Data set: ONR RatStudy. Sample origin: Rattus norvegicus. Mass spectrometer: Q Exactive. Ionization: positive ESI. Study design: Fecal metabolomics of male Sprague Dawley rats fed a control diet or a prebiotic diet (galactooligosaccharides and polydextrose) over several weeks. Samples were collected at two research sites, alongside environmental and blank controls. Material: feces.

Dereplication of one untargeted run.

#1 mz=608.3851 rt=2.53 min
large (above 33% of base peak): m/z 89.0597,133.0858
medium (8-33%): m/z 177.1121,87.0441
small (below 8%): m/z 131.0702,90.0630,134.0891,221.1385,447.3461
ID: C26H54O14, [M+NH4]+: HO-PEG13-OH or an isomer (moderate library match). OCCOCCOCCOCCOCCOCCOCCOCCOCCOCCOCCOCCOCCO.
Annotated peaks: m/z 87.0441 C4H7O2+; m/z 89.0597 C4H9O2+; m/z 133.0858 C6H13O3+; m/z 177.1121 C8H17O4+; m/z 221.1385 C10H21O5+

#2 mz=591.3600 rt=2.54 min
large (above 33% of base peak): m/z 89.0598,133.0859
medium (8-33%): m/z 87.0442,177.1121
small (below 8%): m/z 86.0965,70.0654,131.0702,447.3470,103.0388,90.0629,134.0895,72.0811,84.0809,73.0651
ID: Formula C26H54O14, ion [M+H]+. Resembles HO-PEG13-OH (O(CCOCCOCCOCCO)CCOCCOCCOCCOCCOCCOCCOCCOCCO) but not peak for peak; possibly an isomer.
Annotated peaks: m/z 87.0442 C4H7O2+; m/z 89.0598 C4H9O2+; m/z 131.0702 C6H11O3+; m/z 133.0859 C6H13O3+; m/z 177.1121 C8H17O4+

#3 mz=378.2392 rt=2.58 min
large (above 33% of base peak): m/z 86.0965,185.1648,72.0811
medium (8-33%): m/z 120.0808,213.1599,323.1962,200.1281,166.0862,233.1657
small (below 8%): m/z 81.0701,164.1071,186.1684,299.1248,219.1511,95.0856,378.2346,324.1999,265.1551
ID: C20H32N3O4+; most likely C20H31N3O4 as [M+H]+. No structure assigned. Class: Polypeptides. Estimated probability 0.94.
Possible structures for C20H31N3O4 [M+H]+ (probability): Ile-Val-Phe, CCC(C)C(N)C(=O)NC(C(=O)NC(Cc1ccccc1)C(=O)O)C(C)C: 0.44; Leu-Val-Phe, CC(C)CC(N)C(=O)NC(C(=O)NC(Cc1ccccc1)C(=O)O)C(C)C: 0.04; Val-Ile-Phe, CCC(C)C(NC(=O)C(N)C(C)C)C(=O)NC(Cc1ccccc1)C(=O)O: 0.03; other: 0.49
Annotated peaks: m/z 72.0811 C4H10N+; m/z 81.0701 C6H9+; m/z 86.0965 C5H12N+; m/z 95.0856 C7H11+; m/z 120.0808 C8H10N+; m/z 164.1071 C10H14NO+; m/z 166.0862 C9H12NO2+; m/z 185.1648 C10H21N2O+; m/z 200.1281 C10H18NO3+; m/z 213.1599 C11H21N2O2+; m/z 233.1657 C14H21N2O+; m/z 265.1551 C14H21N2O3+; m/z 323.1962 C17H27N2O4+; m/z 378.2346 C20H32N3O4+ (precursor)

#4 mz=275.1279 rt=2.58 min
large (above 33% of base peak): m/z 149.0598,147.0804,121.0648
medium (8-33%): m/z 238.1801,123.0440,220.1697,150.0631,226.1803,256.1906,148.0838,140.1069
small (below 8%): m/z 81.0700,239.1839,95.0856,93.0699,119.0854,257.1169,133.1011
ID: The ion is C16H19O4+. Estimated probability 0.99.
Annotated peaks: m/z 81.0700 C6H9+; m/z 93.0699 C7H9+; m/z 95.0856 C7H11+; m/z 119.0854 C9H11+; m/z 121.0648 C8H9O+; m/z 123.0440 C7H7O2+; m/z 147.0804 C10H11O+; m/z 149.0598 C9H9O2+

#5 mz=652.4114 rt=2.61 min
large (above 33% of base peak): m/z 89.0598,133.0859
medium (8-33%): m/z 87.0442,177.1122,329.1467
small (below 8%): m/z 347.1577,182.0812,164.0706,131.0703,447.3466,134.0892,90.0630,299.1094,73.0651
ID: Level 3: C28H58O15 | [M+NH4]+ | HO-PEG14-OH or isomer | OCCOCCOCCOCCOCCOCCOCCOCCOCCOCCOCCOCCOCCOCCO.
Annotated peaks: m/z 73.0651 C4H9O+; m/z 87.0442 C4H7O2+; m/z 89.0598 C4H9O2+; m/z 131.0703 C6H11O3+; m/z 133.0859 C6H13O3+; m/z 177.1122 C8H17O4+

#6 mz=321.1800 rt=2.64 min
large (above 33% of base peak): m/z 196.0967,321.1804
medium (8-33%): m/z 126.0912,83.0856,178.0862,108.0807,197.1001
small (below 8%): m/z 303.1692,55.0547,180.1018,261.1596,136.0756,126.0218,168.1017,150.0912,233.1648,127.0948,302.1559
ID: Ion formula probably C17H25N2O4+. Estimated probability 0.81.
Annotated peaks: m/z 55.0547 C4H7+; m/z 83.0856 C6H11+; m/z 108.0807 C7H10N+; m/z 126.0912 C7H12NO+; m/z 136.0756 C8H10NO+; m/z 178.0862 C10H12NO2+; m/z 180.1018 C10H14NO2+; m/z 196.0967 C10H14NO3+; m/z 261.1596 C15H21N2O2+; m/z 303.1692 C17H23N2O3+; m/z 321.1804 C17H25N2O4+ (precursor)

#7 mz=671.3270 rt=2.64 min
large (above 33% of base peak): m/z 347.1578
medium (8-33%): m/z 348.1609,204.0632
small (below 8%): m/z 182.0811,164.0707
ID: No annotation.

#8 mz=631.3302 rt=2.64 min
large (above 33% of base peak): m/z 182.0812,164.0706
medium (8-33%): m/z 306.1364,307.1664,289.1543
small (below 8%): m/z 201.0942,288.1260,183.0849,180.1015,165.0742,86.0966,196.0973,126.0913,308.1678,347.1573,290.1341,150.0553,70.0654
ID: Unassigned.

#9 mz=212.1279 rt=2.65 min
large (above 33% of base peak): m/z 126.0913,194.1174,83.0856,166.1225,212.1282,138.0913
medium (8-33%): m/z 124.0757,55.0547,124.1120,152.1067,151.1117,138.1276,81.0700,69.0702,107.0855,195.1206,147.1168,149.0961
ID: The ion is C11H18NO3+. Estimated probability 1.00.
Annotated peaks: m/z 55.0547 C4H7+; m/z 69.0702 C5H9+; m/z 81.0700 C6H9+; m/z 83.0856 C6H11+; m/z 107.0855 C8H11+; m/z 124.0757 C7H10NO+; m/z 124.1120 C8H14N+; m/z 126.0913 C7H12NO+; m/z 138.0913 C8H12NO+; m/z 138.1276 C9H16N+; m/z 149.0961 C10H13O+; m/z 151.1117 C10H15O+; m/z 152.1067 C9H14NO+; m/z 166.1225 C10H16NO+; m/z 194.1174 C11H16NO2+; m/z 212.1282 C11H18NO3+ (precursor)

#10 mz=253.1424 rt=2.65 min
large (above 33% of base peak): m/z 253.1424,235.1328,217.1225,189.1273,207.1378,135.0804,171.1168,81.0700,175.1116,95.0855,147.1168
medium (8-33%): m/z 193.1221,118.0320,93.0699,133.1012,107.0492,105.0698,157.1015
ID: The ion is C14H21O4+. Estimated probability 1.00.
Annotated peaks: m/z 81.0700 C6H9+; m/z 93.0699 C7H9+; m/z 95.0855 C7H11+; m/z 105.0698 C8H9+; m/z 107.0492 C7H7O+; m/z 133.1012 C10H13+; m/z 135.0804 C9H11O+; m/z 147.1168 C11H15+; m/z 157.1015 C12H13+; m/z 171.1168 C13H15+; m/z 175.1116 C12H15O+; m/z 189.1273 C13H17O+; m/z 193.1221 C12H17O2+; m/z 207.1378 C13H19O2+; m/z 217.1225 C14H17O2+; m/z 235.1328 C14H19O3+; m/z 253.1424 C14H21O4+ (precursor)

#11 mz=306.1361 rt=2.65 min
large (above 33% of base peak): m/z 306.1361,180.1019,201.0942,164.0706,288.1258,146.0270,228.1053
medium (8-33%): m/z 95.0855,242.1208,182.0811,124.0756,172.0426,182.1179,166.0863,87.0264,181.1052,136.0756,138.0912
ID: C13H24NO5S+; most likely C13H23NO5S as [M+H]+. No structure assigned. Estimated probability 0.92.
Annotated peaks: m/z 87.0264 C4H7S+; m/z 95.0855 C7H11+; m/z 124.0756 C7H10NO+; m/z 136.0756 C8H10NO+; m/z 138.0912 C8H12NO+; m/z 146.0270 C5H8NO2S+; m/z 164.0706 C9H10NO2+; m/z 166.0863 C9H12NO2+; m/z 172.0426 C7H10NO2S+; m/z 180.1019 C10H14NO2+; m/z 182.0811 C9H12NO3+; m/z 182.1179 C10H16NO2+; m/z 201.0942 C10H17O2S+; m/z 228.1053 C11H18NO2S+; m/z 242.1208 C12H20NO2S+; m/z 288.1258 C13H22NO4S+; m/z 306.1361 C13H24NO5S+ (precursor)

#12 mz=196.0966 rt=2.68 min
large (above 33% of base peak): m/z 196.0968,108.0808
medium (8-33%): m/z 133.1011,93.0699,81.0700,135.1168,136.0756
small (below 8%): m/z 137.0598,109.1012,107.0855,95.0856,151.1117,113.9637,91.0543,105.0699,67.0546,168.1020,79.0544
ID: The ion is C10H14NO3+. Estimated probability 0.99.
Annotated peaks: m/z 67.0546 C5H7+; m/z 79.0544 C6H7+; m/z 81.0700 C6H9+; m/z 91.0543 C7H7+; m/z 93.0699 C7H9+; m/z 95.0856 C7H11+; m/z 105.0699 C8H9+; m/z 107.0855 C8H11+; m/z 108.0808 C7H10N+; m/z 109.1012 C8H13+; m/z 136.0756 C8H10NO+; m/z 137.0598 C8H9O2+; m/z 168.1020 C9H14NO2+; m/z 196.0968 C10H14NO3+ (precursor)

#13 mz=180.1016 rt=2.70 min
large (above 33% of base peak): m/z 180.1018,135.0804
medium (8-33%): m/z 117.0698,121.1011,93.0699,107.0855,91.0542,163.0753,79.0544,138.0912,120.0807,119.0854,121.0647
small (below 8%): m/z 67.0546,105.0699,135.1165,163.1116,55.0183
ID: The ion is C10H14NO2+. Estimated probability 0.99.
Annotated peaks: m/z 55.0183 C3H3O+; m/z 67.0546 C5H7+; m/z 79.0544 C6H7+; m/z 91.0542 C7H7+; m/z 93.0699 C7H9+; m/z 105.0699 C8H9+; m/z 107.0855 C8H11+; m/z 117.0698 C9H9+; m/z 119.0854 C9H11+; m/z 120.0807 C8H10N+; m/z 121.0647 C8H9O+; m/z 135.0804 C9H11O+; m/z 138.0912 C8H12NO+; m/z 163.0753 C10H11O2+; m/z 180.1018 C10H14NO2+ (precursor)

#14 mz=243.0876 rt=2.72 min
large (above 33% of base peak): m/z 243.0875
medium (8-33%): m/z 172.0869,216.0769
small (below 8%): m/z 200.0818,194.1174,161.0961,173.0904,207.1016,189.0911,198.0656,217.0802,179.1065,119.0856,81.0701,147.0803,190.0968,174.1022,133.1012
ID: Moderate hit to lumichrome, Cc1cc2nc3[nH]c(=O)[nH]c(=O)c3nc2cc1C; C12H10N4O2 as [M+H]+. The formula is firmer than the structure. Class: Organoheterocyclic compounds / Pteridines and derivatives.
Annotated peaks: m/z 172.0869 C10H10N3+; m/z 198.0656 C11H8N3O+; m/z 200.0818 C11H10N3O+; m/z 216.0769 C11H10N3O2+; m/z 243.0875 C12H11N4O2+ (precursor)

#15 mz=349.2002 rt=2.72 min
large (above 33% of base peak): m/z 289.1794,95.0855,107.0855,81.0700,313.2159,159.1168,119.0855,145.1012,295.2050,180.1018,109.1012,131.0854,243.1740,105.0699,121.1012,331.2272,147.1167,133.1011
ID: The ion is C20H29O5+. Estimated probability 0.97.
Annotated peaks: m/z 81.0700 C6H9+; m/z 95.0855 C7H11+; m/z 105.0699 C8H9+; m/z 107.0855 C8H11+; m/z 109.1012 C8H13+; m/z 119.0855 C9H11+; m/z 131.0854 C10H11+; m/z 133.1011 C10H13+; m/z 145.1012 C11H13+; m/z 147.1167 C11H15+; m/z 159.1168 C12H15+; m/z 243.1740 C17H23O+; m/z 289.1794 C18H25O3+

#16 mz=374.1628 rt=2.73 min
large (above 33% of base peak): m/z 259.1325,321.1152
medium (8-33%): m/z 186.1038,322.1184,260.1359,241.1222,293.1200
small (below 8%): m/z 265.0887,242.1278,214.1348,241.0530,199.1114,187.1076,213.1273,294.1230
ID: C17H28NO6S+; most likely C17H24O6S as [M+NH4]+. No structure assigned. Estimated probability 0.95.
Annotated peaks: m/z 186.1038 C13H14O+•; m/z 199.1114 C14H15O+; m/z 241.0530 C11H13O4S+; m/z 241.1222 C16H17O2+; m/z 259.1325 C16H19O3+; m/z 265.0887 C14H17O3S+; m/z 293.1200 C16H21O3S+; m/z 321.1152 C17H21O4S+

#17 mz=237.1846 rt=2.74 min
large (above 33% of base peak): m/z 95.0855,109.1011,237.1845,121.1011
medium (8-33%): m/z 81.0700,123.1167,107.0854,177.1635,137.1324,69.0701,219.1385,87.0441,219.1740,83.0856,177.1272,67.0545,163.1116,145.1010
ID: The ion is C15H25O2+. Estimated probability 1.00.
Annotated peaks: m/z 67.0545 C5H7+; m/z 69.0701 C5H9+; m/z 81.0700 C6H9+; m/z 83.0856 C6H11+; m/z 87.0441 C4H7O2+; m/z 95.0855 C7H11+; m/z 107.0854 C8H11+; m/z 109.1011 C8H13+; m/z 123.1167 C9H15+; m/z 137.1324 C10H17+; m/z 163.1116 C11H15O+; m/z 177.1272 C12H17O+; m/z 177.1635 C13H21+; m/z 219.1740 C15H23O+; m/z 237.1845 C15H25O2+ (precursor)

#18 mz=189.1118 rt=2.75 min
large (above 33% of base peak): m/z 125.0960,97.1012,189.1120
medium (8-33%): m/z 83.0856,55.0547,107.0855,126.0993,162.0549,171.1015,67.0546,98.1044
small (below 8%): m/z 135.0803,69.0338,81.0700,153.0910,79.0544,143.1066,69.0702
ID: C9H16O4, seen as [M+H]+. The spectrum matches Azelaic acid, O=C(O)CCCCCCCC(=O)O (MSI level 2). Class: Lipids and lipid-like molecules / Fatty Acyls.
Annotated peaks: m/z 55.0547 C4H7+; m/z 67.0546 C5H7+; m/z 69.0338 C4H5O+; m/z 69.0702 C5H9+; m/z 79.0544 C6H7+; m/z 81.0700 C6H9+; m/z 83.0856 C6H11+; m/z 97.1012 C7H13+; m/z 107.0855 C8H11+; m/z 125.0960 C8H13O+; m/z 135.0803 C9H11O+; m/z 143.1066 C8H15O2+; m/z 153.0910 C9H13O2+; m/z 171.1015 C9H15O3+; m/z 189.1120 C9H17O4+ (precursor)

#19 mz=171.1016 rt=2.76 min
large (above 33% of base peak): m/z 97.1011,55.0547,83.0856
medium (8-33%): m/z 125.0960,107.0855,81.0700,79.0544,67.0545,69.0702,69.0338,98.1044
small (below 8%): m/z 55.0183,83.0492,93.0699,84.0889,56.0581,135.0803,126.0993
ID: The ion is C9H15O3+. Class: Lactones. Estimated probability 1.00.
Annotated peaks: m/z 55.0183 C3H3O+; m/z 55.0547 C4H7+; m/z 67.0545 C5H7+; m/z 69.0338 C4H5O+; m/z 69.0702 C5H9+; m/z 79.0544 C6H7+; m/z 81.0700 C6H9+; m/z 83.0492 C5H7O+; m/z 83.0856 C6H11+; m/z 93.0699 C7H9+; m/z 97.1011 C7H13+; m/z 107.0855 C8H11+; m/z 125.0960 C8H13O+

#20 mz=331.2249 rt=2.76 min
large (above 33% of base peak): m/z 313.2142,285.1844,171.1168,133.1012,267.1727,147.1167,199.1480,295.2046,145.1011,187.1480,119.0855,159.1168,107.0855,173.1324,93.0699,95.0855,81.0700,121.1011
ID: The ion is C21H31O3+. Estimated probability 1.00.
Annotated peaks: m/z 81.0700 C6H9+; m/z 93.0699 C7H9+; m/z 95.0855 C7H11+; m/z 107.0855 C8H11+; m/z 119.0855 C9H11+; m/z 133.1012 C10H13+; m/z 145.1011 C11H13+; m/z 147.1167 C11H15+; m/z 159.1168 C12H15+; m/z 171.1168 C13H15+; m/z 173.1324 C13H17+; m/z 187.1480 C14H19+; m/z 199.1480 C15H19+; m/z 267.1727 C19H23O+; m/z 285.1844 C19H25O2+; m/z 295.2046 C21H27O+; m/z 313.2142 C21H29O2+

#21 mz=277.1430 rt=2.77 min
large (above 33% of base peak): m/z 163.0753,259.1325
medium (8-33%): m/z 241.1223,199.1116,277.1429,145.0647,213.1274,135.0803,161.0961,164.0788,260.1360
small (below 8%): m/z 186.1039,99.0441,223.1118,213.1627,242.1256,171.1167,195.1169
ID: The ion is C16H21O4+. Estimated probability 1.00.
Annotated peaks: m/z 99.0441 C5H7O2+; m/z 135.0803 C9H11O+; m/z 145.0647 C10H9O+; m/z 161.0961 C11H13O+; m/z 163.0753 C10H11O2+; m/z 171.1167 C13H15+; m/z 195.1169 C15H15+; m/z 199.1116 C14H15O+; m/z 213.1274 C15H17O+; m/z 223.1118 C16H15O+; m/z 241.1223 C16H17O2+; m/z 259.1325 C16H19O3+; m/z 277.1429 C16H21O4+ (precursor)

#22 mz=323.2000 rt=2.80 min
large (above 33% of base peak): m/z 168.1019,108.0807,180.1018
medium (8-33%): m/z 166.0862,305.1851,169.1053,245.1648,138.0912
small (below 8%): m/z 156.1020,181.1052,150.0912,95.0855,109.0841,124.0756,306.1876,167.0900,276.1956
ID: Unknown.

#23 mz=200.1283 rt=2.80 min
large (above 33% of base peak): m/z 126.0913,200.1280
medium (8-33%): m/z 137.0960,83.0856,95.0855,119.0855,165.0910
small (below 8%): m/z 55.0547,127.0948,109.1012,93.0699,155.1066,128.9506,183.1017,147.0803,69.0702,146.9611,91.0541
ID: C10H18NO3+; most likely C10H17NO3 as [M+H]+. No structure assigned. Estimated probability 0.93.
Annotated peaks: m/z 55.0547 C4H7+; m/z 83.0856 C6H11+; m/z 93.0699 C7H9+; m/z 95.0855 C7H11+; m/z 109.1012 C8H13+; m/z 119.0855 C9H11+; m/z 126.0913 C7H12NO+; m/z 137.0960 C9H13O+; m/z 155.1066 C9H15O2+; m/z 165.0910 C10H13O2+; m/z 183.1017 C10H15O3+; m/z 200.1280 C10H18NO3+ (precursor)

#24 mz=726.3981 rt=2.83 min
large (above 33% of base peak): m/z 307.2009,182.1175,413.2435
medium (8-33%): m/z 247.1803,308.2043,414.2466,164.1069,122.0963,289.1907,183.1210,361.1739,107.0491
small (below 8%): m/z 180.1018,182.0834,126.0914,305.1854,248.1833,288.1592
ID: Not annotated.

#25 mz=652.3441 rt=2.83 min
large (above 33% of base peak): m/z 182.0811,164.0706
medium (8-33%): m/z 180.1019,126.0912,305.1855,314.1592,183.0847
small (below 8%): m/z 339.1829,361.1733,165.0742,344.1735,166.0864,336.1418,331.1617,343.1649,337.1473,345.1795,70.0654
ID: No confident match or formula.

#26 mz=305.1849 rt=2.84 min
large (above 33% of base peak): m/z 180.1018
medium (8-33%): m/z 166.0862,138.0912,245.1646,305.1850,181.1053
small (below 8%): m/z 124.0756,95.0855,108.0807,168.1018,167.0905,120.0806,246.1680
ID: The ion is C17H25N2O3+. Estimated probability 0.98.
Annotated peaks: m/z 95.0855 C7H11+; m/z 108.0807 C7H10N+; m/z 124.0756 C7H10NO+; m/z 138.0912 C8H12NO+; m/z 166.0862 C9H12NO2+; m/z 168.1018 C9H14NO2+; m/z 180.1018 C10H14NO2+; m/z 245.1646 C15H21N2O+; m/z 305.1850 C17H25N2O3+ (precursor)

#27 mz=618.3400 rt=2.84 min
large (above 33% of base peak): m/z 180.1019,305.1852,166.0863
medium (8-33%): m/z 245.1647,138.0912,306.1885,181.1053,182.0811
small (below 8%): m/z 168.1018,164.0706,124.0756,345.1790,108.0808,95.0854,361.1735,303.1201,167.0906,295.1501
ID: Not annotated.

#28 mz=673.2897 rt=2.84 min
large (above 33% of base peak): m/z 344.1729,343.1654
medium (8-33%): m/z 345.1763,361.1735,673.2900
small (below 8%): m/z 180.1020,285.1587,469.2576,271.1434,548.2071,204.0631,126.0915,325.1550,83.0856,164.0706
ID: No annotation.

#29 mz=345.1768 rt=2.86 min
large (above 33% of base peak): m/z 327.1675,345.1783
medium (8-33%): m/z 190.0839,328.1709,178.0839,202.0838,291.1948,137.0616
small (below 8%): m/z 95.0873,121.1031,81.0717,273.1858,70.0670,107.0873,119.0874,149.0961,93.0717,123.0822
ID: Unknown.
